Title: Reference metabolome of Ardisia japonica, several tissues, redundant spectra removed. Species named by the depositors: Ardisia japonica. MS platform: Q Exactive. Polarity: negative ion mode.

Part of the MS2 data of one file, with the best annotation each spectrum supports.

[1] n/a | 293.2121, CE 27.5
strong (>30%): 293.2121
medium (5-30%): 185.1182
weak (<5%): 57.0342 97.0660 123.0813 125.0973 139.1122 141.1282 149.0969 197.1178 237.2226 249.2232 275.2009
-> Lipid FA 18:3;O (C18H30O3, [M-H]-), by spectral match.
Peak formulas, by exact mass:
m/z 125.0973 C8H13O-
m/z 141.1282 C9H17O-
m/z 149.0969 C10H13O-
m/z 185.1182 C10H17O3-
m/z 197.1178 C11H17O3-
m/z 249.2232 C17H29O-
m/z 275.2009 C18H27O2-
m/z 293.2121 precursor

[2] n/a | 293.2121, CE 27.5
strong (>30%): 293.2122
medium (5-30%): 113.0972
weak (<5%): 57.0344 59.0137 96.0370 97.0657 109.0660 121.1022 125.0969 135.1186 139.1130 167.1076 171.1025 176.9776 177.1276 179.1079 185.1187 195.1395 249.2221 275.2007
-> C18H30O3, [M-H]-: FA 18:3;O or an isomer (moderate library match). Only the carbons, unsaturation and extra oxygens of the chain are known.
Peak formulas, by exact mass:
m/z 57.0344 C3H5O-
m/z 59.0137 C2H3O2-
m/z 109.0660 C7H9O-
m/z 113.0972 C7H13O-
m/z 135.1186 C10H15-
m/z 139.1130 C9H15O-
m/z 167.1076 C10H15O2-
m/z 179.1079 C11H15O2-
m/z 195.1395 C12H19O2-
m/z 249.2221 C17H29O-
m/z 293.2122 precursor

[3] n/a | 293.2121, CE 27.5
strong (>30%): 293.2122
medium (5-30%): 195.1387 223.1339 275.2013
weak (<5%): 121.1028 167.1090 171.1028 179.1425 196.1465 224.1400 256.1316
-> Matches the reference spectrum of FA 18:3;O: C18H30O3, ion [M-H]-. Only the carbons, unsaturation and extra oxygens of the chain are known.
Peak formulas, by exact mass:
m/z 195.1387 C12H19O2-
m/z 223.1339 C13H19O3-
m/z 275.2013 C18H27O2-
m/z 293.2122 precursor

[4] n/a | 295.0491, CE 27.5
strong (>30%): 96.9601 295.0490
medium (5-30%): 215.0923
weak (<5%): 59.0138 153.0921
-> Likely formula C10H16O8S ([M-H]-, ion C10H15O8S-).
Peak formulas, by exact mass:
m/z 96.9601 HO4S-
m/z 153.0921 C9H13O2-
m/z 215.0923 C10H15O5-
m/z 295.0490 precursor

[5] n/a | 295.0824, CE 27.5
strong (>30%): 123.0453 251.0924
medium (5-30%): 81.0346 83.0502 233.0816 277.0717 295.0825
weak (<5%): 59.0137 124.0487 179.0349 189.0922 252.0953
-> Likely formula C14H16O7 ([M-H]-, ion C14H15O7-).
Peak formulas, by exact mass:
m/z 81.0346 C5H5O-
m/z 83.0502 C5H7O-
m/z 123.0453 C7H7O2-
m/z 189.0922 C12H13O2-
m/z 233.0816 C13H13O4-
m/z 251.0924 C13H15O5-
m/z 277.0717 C14H13O6-
m/z 295.0825 precursor

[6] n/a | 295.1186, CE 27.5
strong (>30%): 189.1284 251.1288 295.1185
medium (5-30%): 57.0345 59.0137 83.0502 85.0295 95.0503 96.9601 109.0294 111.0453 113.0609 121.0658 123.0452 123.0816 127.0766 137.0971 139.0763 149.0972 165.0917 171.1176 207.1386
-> Likely formula C15H20O6 ([M-H]-, ion C15H19O6-).
Peak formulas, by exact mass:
m/z 57.0345 C3H5O-
m/z 59.0137 C2H3O2-
m/z 83.0502 C5H7O-
m/z 85.0295 C4H5O2-
m/z 95.0503 C6H7O-
m/z 109.0294 C6H5O2-
m/z 111.0453 C6H7O2-
m/z 113.0609 C6H9O2-
m/z 121.0658 C8H9O-
m/z 123.0452 C7H7O2-
m/z 123.0816 C8H11O-
m/z 127.0766 C7H11O2-
m/z 137.0971 C9H13O-
m/z 139.0763 C8H11O2-
m/z 149.0972 C10H13O-
m/z 165.0917 C10H13O2-
m/z 171.1176 C13H15-
m/z 189.1284 C13H17O-
m/z 207.1386 C13H19O2-
m/z 251.1288 C14H19O4-
m/z 295.1185 precursor
Structure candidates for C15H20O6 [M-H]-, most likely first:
CC(C=CC1(O)C2(C)CC(O)CC1(C)C(=O)O2)=CC(=O)O, p=0.10
not listed, p=0.90

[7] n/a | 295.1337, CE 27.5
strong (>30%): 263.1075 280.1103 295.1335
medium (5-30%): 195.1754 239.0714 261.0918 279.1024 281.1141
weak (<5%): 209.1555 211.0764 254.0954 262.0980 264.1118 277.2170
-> Likely formula C19H20O3 ([M-H]-, ion C19H19O3-). Likely class: Benzene and substituted derivatives.
Peak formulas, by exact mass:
m/z 211.0764 C14H11O2-
m/z 239.0714 C15H11O3-
m/z 261.0918 C18H13O2-
m/z 263.1075 C18H15O2-
m/z 279.1024 C18H15O3-
m/z 280.1103 C18H16O3-•
m/z 295.1335 precursor
Structure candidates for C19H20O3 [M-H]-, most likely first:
C=CCc1ccc(O)c(-c2cc(CC=C)cc(OC)c2O)c1, p=0.11
not listed, p=0.89

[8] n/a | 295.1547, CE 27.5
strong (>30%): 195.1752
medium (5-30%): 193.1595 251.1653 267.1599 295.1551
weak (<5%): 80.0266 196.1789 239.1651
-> Tentative composition C16H23O5-.
Peak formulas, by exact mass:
m/z 193.1595 C13H21O-
m/z 195.1752 C13H23O-
m/z 251.1653 C15H23O3-
m/z 267.1599 C15H23O4-
m/z 295.1551 precursor

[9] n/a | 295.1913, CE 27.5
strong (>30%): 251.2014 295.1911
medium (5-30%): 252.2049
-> Ion formula C17H27O4-; adduct and structure open.
Peak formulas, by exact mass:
m/z 251.2014 C16H27O2-
m/z 295.1911 precursor

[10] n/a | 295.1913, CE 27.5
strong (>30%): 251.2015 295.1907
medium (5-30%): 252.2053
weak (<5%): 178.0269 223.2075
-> Ion formula C17H27O4-; adduct and structure open.
Peak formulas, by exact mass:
m/z 223.2075 C15H27O-
m/z 251.2015 C16H27O2-
m/z 295.1907 precursor

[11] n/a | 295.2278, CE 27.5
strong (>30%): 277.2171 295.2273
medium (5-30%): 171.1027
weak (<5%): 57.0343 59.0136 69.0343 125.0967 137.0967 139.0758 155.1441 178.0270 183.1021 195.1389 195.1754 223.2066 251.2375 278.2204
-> Level 3: C18H32O3 | [M-H]- | FA 18:2;O or isomer. Only the carbons, unsaturation and extra oxygens of the chain are known.
Peak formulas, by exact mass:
m/z 59.0136 C2H3O2-
m/z 125.0967 C8H13O-
m/z 171.1027 C9H15O3-
m/z 251.2375 C17H31O-
m/z 277.2171 C18H29O2-
m/z 295.2273 precursor

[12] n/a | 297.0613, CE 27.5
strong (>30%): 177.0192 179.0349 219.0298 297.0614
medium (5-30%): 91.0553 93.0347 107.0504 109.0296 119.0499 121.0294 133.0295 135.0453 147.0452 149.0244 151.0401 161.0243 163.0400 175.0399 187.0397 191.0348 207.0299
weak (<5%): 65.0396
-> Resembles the [M-H]- spectrum of Norbergenin (O=C1OC2C(OC(CO)C(O)C2O)c2c1cc(O)c(O)c2O, m/z 313.0565); the precursor differs by -O. So [M-H]- of C13H14O8. Likely change: one oxygen fewer (a deoxy form). The link is tentative.
Peak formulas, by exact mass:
m/z 91.0553 C7H7-
m/z 93.0347 C6H5O-
m/z 107.0504 C7H7O-
m/z 109.0296 C6H5O2-
m/z 119.0499 C8H7O-
m/z 121.0294 C7H5O2-
m/z 133.0295 C8H5O2-
m/z 135.0453 C8H7O2-
m/z 147.0452 C9H7O2-
m/z 149.0244 C8H5O3-
m/z 151.0401 C8H7O3-
m/z 161.0243 C9H5O3-
m/z 163.0400 C9H7O3-
m/z 175.0399 C10H7O3-
m/z 177.0192 C9H5O4-
m/z 179.0349 C9H7O4-
m/z 191.0348 C10H7O4-
m/z 207.0299 C10H7O5-
m/z 219.0298 C11H7O5-
m/z 297.0614 precursor

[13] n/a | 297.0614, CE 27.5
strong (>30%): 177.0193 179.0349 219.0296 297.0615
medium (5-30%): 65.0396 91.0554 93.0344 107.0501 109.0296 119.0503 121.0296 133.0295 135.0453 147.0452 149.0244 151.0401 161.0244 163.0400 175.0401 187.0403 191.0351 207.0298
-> Level 3: related to the [M-H]- ion of Norbergenin, O=C1OC2C(OC(CO)C(O)C2O)c2c1cc(O)c(O)c2O, with -O (-15.9949 Da). Ion C13H13O8-, neutral C13H14O8. Suggests one oxygen fewer (a deoxy form). The scaffold is a hypothesis.
Peak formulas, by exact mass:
m/z 91.0554 C7H7-
m/z 93.0344 C6H5O-
m/z 107.0501 C7H7O-
m/z 109.0296 C6H5O2-
m/z 119.0503 C8H7O-
m/z 121.0296 C7H5O2-
m/z 133.0295 C8H5O2-
m/z 135.0453 C8H7O2-
m/z 147.0452 C9H7O2-
m/z 149.0244 C8H5O3-
m/z 151.0401 C8H7O3-
m/z 161.0244 C9H5O3-
m/z 163.0400 C9H7O3-
m/z 175.0401 C10H7O3-
m/z 177.0193 C9H5O4-
m/z 179.0349 C9H7O4-
m/z 191.0351 C10H7O4-
m/z 207.0298 C10H7O5-
m/z 219.0296 C11H7O5-
m/z 297.0615 precursor

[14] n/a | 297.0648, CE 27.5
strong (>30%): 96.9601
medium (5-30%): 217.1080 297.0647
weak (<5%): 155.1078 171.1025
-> Likely formula C10H18O8S ([M-H]-, ion C10H17O8S-).
Peak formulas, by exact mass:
m/z 96.9601 HO4S-
m/z 217.1080 C10H17O5-
m/z 297.0647 precursor

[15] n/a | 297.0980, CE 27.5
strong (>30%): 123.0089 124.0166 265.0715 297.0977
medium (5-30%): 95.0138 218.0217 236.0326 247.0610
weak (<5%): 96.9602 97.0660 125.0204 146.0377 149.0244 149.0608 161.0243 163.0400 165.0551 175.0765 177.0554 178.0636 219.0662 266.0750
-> Likely formula C14H18O7 ([M-H]-, ion C14H17O7-).
Peak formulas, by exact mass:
m/z 95.0138 C5H3O2-
m/z 97.0660 C6H9O-
m/z 124.0166 C6H4O3-•
m/z 149.0244 C8H5O3-
m/z 161.0243 C9H5O3-
m/z 163.0400 C9H7O3-
m/z 177.0554 C10H9O3-
m/z 247.0610 C13H11O5-
m/z 265.0715 C13H13O6-
m/z 297.0977 precursor

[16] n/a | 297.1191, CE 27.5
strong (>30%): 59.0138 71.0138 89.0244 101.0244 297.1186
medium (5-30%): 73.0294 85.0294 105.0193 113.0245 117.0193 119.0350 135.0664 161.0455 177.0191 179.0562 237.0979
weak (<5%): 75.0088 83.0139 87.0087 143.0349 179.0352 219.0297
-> Ion formula C11H21O9-; adduct and structure open.
Peak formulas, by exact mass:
m/z 59.0138 C2H3O2-
m/z 71.0138 C3H3O2-
m/z 73.0294 C3H5O2-
m/z 83.0139 C4H3O2-
m/z 85.0294 C4H5O2-
m/z 87.0087 C3H3O3-
m/z 89.0244 C3H5O3-
m/z 101.0244 C4H5O3-
m/z 105.0193 C3H5O4-
m/z 113.0245 C5H5O3-
m/z 117.0193 C4H5O4-
m/z 119.0350 C4H7O4-
m/z 135.0664 C5H11O4-
m/z 161.0455 C6H9O5-
m/z 179.0562 C6H11O6-
m/z 237.0979 C9H17O7-
m/z 297.1186 precursor

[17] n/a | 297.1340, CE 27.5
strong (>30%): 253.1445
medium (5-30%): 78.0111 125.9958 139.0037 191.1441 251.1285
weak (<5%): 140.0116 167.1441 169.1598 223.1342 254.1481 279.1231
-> Ion formula C15H21O6-; adduct and structure open.
Peak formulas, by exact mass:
m/z 167.1441 C11H19O-
m/z 191.1441 C13H19O-
m/z 251.1285 C14H19O4-
m/z 253.1445 C14H21O4-

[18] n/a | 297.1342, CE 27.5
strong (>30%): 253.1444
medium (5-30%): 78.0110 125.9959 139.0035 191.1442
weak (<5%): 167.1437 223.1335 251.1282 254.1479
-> Ion formula C15H21O6-; adduct and structure open.
Peak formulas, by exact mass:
m/z 191.1442 C13H19O-
m/z 251.1282 C14H19O4-
m/z 253.1444 C14H21O4-

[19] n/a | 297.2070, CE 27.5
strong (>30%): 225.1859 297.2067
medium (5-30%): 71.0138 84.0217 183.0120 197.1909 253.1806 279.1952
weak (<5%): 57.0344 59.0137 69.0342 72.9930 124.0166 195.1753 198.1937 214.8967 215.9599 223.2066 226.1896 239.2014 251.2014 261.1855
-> Ion formula C17H29O4-; adduct and structure open.
Peak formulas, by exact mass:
m/z 57.0344 C3H5O-
m/z 59.0137 C2H3O2-
m/z 71.0138 C3H3O2-
m/z 72.9930 C2HO3-
m/z 195.1753 C13H23O-
m/z 197.1909 C13H25O-
m/z 223.2066 C15H27O-
m/z 225.1859 C14H25O2-
m/z 239.2014 C15H27O2-
m/z 251.2014 C16H27O2-
m/z 253.1806 C15H25O3-
m/z 297.2067 precursor

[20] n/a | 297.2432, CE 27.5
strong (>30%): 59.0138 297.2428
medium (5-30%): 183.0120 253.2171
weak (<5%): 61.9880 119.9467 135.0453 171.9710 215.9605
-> Ion formula C18H33O3-; adduct and structure open.
Peak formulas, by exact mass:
m/z 59.0138 C2H3O2-
m/z 253.2171 C16H29O2-
m/z 297.2428 precursor
